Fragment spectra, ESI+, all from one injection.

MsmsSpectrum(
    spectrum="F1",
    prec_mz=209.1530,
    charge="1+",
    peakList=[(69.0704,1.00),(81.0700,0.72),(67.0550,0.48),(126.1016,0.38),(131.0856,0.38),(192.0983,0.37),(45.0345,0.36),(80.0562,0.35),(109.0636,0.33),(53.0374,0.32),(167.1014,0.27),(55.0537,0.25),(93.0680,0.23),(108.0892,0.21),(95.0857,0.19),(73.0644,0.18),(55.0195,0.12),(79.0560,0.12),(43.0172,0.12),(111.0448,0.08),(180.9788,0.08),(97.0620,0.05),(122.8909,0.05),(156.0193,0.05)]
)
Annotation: Main product ions: 131.0856 C10H11+, 109.0636 C7H9O+, 81.0700 C6H9+, 69.0704 C5H9+, 67.0550 C5H7+, 45.0345 C2H5O+. Composition C13H21O2+; not identified further. (p = 0.97). Elutes at 104.5 min.

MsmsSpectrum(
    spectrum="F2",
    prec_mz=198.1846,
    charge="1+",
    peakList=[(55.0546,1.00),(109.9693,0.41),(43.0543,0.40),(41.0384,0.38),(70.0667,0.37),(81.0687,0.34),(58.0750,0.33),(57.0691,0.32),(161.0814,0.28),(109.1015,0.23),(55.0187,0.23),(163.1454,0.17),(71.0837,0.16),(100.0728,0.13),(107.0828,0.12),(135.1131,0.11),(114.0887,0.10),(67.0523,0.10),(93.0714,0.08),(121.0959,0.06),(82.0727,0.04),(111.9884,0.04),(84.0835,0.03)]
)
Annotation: Composition C12H24NO+; not identified further. (p = 1.00). Elutes at 104.1 min.

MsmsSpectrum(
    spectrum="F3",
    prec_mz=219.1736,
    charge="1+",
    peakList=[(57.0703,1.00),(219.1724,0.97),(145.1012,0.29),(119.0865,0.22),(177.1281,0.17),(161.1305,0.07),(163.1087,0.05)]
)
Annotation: Peaks explained: 177.1281 C12H17O+, 145.1012 C11H13+, 119.0865 C9H11+, 57.0703 C4H9+. Likely formula C15H22O ([M+H]+, ion C15H23O+). (p = 0.94). Elutes at 104.6 min.
Structure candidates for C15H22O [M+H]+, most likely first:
- 3,5-Di-tert-butylbenzaldehyde, CC(C)(C)c1cc(C=O)cc(C(C)(C)C)c1 0.24
- something else 0.76

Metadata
Source: Homo sapiens
Mass spectrometer: 6545 Q-TOF LC/MS
Dose: 10 uL injection
Dataset: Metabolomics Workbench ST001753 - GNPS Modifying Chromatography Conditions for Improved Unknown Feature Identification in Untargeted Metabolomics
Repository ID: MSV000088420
